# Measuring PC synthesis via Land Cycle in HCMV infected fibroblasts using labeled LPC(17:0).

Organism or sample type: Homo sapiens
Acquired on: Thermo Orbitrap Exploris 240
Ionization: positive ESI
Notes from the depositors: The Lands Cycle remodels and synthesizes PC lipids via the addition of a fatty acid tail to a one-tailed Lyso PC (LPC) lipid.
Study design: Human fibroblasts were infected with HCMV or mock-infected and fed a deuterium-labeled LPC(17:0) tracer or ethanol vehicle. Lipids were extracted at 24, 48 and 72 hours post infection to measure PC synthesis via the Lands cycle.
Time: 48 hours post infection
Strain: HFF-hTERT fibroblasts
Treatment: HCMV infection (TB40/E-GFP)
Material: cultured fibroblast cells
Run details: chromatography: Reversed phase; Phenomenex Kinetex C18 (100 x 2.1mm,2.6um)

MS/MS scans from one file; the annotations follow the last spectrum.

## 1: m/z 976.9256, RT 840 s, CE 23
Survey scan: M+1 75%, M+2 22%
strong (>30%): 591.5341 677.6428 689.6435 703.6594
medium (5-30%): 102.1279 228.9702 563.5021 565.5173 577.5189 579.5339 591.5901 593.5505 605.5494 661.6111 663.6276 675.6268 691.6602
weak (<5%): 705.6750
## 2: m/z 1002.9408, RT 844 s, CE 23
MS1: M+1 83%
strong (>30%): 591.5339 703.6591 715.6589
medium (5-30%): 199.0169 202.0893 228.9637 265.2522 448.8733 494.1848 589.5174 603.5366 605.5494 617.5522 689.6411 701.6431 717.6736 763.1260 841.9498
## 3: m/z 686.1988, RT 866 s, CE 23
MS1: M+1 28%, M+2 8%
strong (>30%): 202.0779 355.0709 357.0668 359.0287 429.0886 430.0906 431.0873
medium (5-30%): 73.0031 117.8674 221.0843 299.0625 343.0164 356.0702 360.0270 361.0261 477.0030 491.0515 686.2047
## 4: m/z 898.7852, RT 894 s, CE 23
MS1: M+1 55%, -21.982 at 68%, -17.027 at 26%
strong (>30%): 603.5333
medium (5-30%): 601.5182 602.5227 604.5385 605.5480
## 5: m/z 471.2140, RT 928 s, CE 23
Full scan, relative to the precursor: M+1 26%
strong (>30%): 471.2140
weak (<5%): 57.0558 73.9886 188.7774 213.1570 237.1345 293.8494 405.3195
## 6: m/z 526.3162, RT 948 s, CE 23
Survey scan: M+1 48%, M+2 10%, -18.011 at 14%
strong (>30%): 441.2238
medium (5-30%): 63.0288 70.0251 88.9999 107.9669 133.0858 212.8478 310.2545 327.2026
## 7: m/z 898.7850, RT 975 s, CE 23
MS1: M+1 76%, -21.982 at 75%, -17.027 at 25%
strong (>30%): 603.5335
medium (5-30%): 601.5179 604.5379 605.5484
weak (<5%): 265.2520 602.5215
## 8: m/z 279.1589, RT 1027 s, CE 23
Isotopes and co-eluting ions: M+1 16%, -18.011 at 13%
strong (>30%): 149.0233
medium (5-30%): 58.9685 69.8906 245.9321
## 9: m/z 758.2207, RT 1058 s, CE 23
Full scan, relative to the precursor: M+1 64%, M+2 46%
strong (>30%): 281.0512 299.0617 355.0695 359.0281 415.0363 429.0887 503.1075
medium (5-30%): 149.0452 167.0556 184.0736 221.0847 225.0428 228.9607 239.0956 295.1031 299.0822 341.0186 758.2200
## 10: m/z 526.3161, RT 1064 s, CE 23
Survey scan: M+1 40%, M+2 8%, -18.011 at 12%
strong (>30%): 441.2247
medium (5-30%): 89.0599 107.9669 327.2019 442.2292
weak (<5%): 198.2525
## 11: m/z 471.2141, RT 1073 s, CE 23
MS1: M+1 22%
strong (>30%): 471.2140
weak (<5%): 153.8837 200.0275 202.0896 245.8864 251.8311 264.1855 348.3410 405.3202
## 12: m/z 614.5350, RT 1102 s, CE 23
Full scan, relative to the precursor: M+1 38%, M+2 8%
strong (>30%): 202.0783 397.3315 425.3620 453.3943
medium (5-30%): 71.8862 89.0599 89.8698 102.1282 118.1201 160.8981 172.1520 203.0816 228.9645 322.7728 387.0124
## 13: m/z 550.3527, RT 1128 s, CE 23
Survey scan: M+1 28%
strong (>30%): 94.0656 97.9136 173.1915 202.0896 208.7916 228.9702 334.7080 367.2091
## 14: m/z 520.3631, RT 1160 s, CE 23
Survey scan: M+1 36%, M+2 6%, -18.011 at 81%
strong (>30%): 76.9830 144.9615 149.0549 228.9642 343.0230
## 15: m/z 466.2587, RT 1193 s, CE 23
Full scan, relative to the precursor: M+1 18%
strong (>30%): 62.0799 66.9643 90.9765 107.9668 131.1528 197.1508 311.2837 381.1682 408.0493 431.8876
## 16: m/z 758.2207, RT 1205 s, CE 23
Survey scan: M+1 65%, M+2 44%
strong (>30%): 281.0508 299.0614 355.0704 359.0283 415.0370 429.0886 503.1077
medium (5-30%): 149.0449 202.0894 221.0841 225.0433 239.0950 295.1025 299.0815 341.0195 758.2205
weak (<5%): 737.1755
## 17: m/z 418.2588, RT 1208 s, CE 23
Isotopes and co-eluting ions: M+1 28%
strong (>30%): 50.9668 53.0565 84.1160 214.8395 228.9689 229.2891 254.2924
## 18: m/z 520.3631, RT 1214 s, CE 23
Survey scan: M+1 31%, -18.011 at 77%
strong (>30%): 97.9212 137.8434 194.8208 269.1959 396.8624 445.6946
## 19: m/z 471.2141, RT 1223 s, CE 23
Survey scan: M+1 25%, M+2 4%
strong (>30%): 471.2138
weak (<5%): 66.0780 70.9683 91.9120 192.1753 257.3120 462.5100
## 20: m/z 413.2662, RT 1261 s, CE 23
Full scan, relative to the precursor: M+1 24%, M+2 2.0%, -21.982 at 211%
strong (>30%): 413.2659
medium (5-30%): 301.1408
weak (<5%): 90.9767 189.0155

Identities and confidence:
1 (976.9256): Level 3: TG 59:1 | C62H118O6 | [M+NH4]+. Only the total of carbons and double bonds is known.
Assigned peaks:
  705.6750: C46H89O4+
  703.6594: C46H87O4+
  691.6602: C45H87O4+
  689.6435: C45H85O4+
  677.6428: C44H85O4+
  675.6268: C44H83O4+
  663.6276: C43H83O4+
  661.6111: C43H81O4+
  605.5494: C39H73O4+
  593.5505: C38H73O4+
  591.5341: C38H71O4+
  579.5339: C37H71O4+
  577.5189: C37H69O4+
  565.5173: C36H69O4+
  563.5021: C36H67O4+
  102.1279: C6H16N+
2 (1002.9408): [M+NH4]+ of TG 61:2, C64H120O6 (rule-based lipid annotation).
Assigned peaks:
  717.6736: C47H89O4+
  715.6589: C47H87O4+
  703.6591: C46H87O4+
  701.6431: C46H85O4+
  605.5494: C39H73O4+
  591.5339: C38H71O4+
  589.5174: C38H69O4+
  265.2522: C18H33O+
3 (686.1988): Unassigned.
4 (898.7852): Likely formula C57H100O6 ([M+NH4]+, ion C57H104NO6+).
Assigned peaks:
  603.5333: C39H71O4+
  601.5182: C39H69O4+
5 (471.2140): No annotation.
6 (526.3162): No confident match or formula.
7 (898.7850): Likely formula C57H100O6 ([M+NH4]+, ion C57H104NO6+).
Assigned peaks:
  605.5484: C39H73O4+
  603.5335: C39H71O4+
  601.5179: C39H69O4+
8 (279.1589): Ion formula C16H23O4+; adduct and structure open. Estimated probability 0.95.
Assigned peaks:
  149.0233: C8H5O3+
Structure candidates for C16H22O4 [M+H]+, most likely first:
  Dibutyl phthalate, CCCCOC(=O)c1ccccc1C(=O)OCCCC, p=34%
  Diisobutyl phthalate, CC(C)COC(=O)c1ccccc1C(=O)OCC(C)C, p=6%
  Octyl hydrogen phthalate, CCCCCCCCOC(=O)c1ccccc1C(=O)O, p=5%
  MEHP, CCCCC(CC)COC(=O)c1ccccc1C(=O)O, p=3%
  not listed, p=52%
9 (758.2207): Unassigned.
10 (526.3161): Unassigned.
11 (471.2141): Unknown.
12 (614.5350): Ion formula probably C36H72NO6+.
Assigned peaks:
  453.3943: C28H53O4+
  425.3620: C26H49O4+
  397.3315: C24H45O4+
13 (550.3527): Unassigned.
14 (520.3631): Not annotated.
15 (466.2587): No annotation.
16 (758.2207): Unknown.
17 (418.2588): No annotation.
18 (520.3631): Unknown.
19 (471.2141): No annotation.
20 (413.2662): Ion formula C24H38NaO4+; adduct and structure open. Estimated probability 0.95.
Assigned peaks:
  413.2659: precursor
  301.1408: C16H22NaO4+
  189.0155: C8H6NaO4+
Structure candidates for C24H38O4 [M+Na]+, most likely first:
  Dioctyl Phthalate, CCCCCCCCOC(=O)c1ccccc1C(=O)OCCCCCCCC, p=30%
  Diisooctyl phthalate, CC(C)CCCCCOC(=O)c1ccccc1C(=O)OCCCCCC(C)C, p=17%
  CCCCCCC(C)OC(=O)c1ccccc1C(=O)OC(C)CCCCCC, p=6%
  not listed, p=47%
